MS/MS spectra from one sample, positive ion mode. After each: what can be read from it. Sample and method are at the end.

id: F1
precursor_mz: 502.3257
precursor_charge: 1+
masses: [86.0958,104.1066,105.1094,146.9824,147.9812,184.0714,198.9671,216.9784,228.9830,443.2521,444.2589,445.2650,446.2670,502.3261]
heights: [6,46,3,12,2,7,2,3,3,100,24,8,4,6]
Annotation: Level 3: C24H50NO6P | [M+Na]+ | LPC O-16:1 or isomer. Compound class: ether lysophosphatidylcholine. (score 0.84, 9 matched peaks). Observed at 6.9 min.
Annotated peaks: 86.0958 C5H12N+; 104.1066 C5H14NO+; 146.9824 C2H5NaO4P+; 443.2521 C21H41NaO6P+ loss of C3H9N; 502.3261 C24H50NNaO6P+ (precursor)

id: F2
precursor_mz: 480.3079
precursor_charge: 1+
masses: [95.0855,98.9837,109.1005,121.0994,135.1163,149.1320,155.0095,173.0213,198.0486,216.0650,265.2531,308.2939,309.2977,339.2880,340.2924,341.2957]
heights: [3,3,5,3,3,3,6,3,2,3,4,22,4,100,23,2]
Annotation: LPE 18:1, C23H46NO7P, [M+H]+; lysophosphatidylethanolamine by its class-specific fragments. The chain is known only by its carbons and double bonds. Observed at 6.8 min.
Annotated peaks: 109.1005 C8H13+; 155.0095 C3H8O5P+; 308.2939 C20H38NO+; 339.2880 C21H39O3+

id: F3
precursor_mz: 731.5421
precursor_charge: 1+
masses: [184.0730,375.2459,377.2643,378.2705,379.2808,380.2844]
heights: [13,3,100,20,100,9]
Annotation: Composition C42H76NaO8+; not identified further. Observed at 8.5 min.
Annotated peaks: 184.0730 C9H12O4+•; 377.2643 C21H38NaO4+; 379.2808 C21H40NaO4+

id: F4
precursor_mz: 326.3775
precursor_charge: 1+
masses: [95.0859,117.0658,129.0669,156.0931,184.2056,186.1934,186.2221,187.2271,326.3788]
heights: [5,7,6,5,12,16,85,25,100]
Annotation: Didecyl-dimethylammonium, CCCCCCCCCC[N+](C)(C)CCCCCCCCCC or a close isomer (C22H48N, [M]+). Likely class: Organonitrogen compounds. Observed at 8.4 min.
Annotated peaks: 184.2056 C12H26N+; 186.2221 C12H28N+; 326.3788 C22H48N+ (precursor)
Candidates for C22H48N [M]+, with the chance of each: Didecyl-dimethylammonium, CCCCCCCCCC[N+](C)(C)CCCCCCCCCC, p=0.94; none of these, p=0.06

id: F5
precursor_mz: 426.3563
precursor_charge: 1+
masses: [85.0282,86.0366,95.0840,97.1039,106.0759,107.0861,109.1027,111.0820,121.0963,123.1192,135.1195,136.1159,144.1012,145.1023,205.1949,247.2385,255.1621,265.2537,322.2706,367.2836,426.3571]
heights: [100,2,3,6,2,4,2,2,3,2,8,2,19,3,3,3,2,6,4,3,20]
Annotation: Lipid: CAR 18:1 (C25H47NO4, [M+H]+). Observed at 7.9 min.
Annotated peaks: 85.0282 C4H5O2+; 144.1012 C7H14NO2+; 426.3571 C25H48NO4+ (precursor)

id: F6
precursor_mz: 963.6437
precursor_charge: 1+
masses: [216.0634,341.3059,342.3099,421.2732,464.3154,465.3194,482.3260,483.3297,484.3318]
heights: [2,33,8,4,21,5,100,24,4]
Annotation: Composition C46H97N2O14P2+; not identified further. Likely class: Glycerophospholipids. Observed at 7.2 min.
Annotated peaks: 464.3154 C30H42NO3+; 482.3260 C30H44NO4+

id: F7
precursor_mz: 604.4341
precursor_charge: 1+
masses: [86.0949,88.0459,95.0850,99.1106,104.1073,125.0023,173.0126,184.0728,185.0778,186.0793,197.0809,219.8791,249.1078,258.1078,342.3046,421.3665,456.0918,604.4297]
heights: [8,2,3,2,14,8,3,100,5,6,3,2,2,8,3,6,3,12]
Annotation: [M+H]+ of LPC 24:2, C32H62NO7P (rule-based lipid annotation). The chain is known only by its carbons and double bonds. Observed at 8.6 min.
Annotated peaks: 104.1073 C5H14NO+; 184.0728 C5H15NO4P+; 421.3665 C27H49O3+; 604.4297 C32H63NO7P+ (precursor)

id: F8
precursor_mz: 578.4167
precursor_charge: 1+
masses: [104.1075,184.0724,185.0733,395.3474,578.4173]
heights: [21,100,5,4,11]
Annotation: Lipid: LPC 22:1 (C30H60NO7P, [M+H]+). Double-bond position and branching are not determined. Observed at 8.3 min.
Annotated peaks: 104.1075 C5H14NO+; 184.0724 C5H15NO4P+; 578.4173 C30H61NO7P+ (precursor)

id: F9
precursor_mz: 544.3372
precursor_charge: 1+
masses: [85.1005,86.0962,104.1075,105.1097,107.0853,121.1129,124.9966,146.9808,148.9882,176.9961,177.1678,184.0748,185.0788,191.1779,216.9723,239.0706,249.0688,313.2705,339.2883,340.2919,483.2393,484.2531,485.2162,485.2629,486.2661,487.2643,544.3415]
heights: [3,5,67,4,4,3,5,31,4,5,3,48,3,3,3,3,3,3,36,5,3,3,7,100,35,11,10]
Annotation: Likely formula C26H52NO7P ([M+Na]+, ion C26H52NNaO7P+). Likely class: Glycerophospholipids. Observed at 6.9 min.
Annotated peaks: 86.0962 C5H12N+; 104.1075 C5H14NO+; 146.9808 C2H5NaO4P+; 184.0748 C12H10NO+; 339.2883 C21H39O3+; 485.2629 C23H43NaO7P+ loss of C3H9N; 544.3415 C26H52NNaO7P+ (precursor)

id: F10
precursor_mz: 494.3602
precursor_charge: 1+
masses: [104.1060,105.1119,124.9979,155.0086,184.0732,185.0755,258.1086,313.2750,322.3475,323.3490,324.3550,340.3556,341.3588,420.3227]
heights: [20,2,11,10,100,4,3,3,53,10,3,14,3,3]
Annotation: Likely formula C25H52NO6P ([M+H]+, ion C25H53NO6P+). Likely class: Glycerophospholipids. Observed at 8.2 min.
Annotated peaks: 104.1060 C5H14NO+; 184.0732 C5H15NO4P+; 322.3475 C22H44N+; 340.3556 C22H46NO+

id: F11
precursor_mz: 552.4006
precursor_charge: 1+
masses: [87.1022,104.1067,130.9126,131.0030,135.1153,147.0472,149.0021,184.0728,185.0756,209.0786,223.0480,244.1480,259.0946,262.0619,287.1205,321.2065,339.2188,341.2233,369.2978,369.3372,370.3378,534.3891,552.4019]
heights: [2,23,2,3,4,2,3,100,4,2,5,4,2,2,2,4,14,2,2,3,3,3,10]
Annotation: lysophosphatidylcholine; LPC 20:0; C28H58NO7P; [M+H]+. Observed at 8.4 min.
Annotated peaks: 104.1067 C5H14NO+; 184.0728 C5H15NO4P+; 552.4019 C28H59NO7P+ (precursor)

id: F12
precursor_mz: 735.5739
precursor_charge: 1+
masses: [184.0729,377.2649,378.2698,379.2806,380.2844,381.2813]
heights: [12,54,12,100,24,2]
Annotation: Composition C42H80NaO8+; not identified further. Observed at 8.6 min.
Annotated peaks: 184.0729 C9H12O4+•; 377.2649 C21H38NaO4+; 379.2806 C21H40NaO4+

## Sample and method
Organism: Mus musculus
MS platform: maXis
Study design: Antibiotic-treated mice were gavaged with individual bile acids (glycocholic, taurocholic, tyrosocholic, or a phenylalanocholic/leucocholic/tyrosocholic mix) or vehicle. Tissues and blood from many body sites were profiled by LC-MS to map bile acid distribution.
Preparation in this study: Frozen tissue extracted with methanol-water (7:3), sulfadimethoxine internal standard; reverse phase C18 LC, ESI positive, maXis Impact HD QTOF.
Health: healthy
Background: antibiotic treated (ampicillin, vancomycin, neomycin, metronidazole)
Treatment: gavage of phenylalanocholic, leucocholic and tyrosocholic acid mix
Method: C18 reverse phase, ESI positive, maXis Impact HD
Material: stomach
Extract: methanol-water (7:3)
Data set: Antibiotic Mice All Tissue
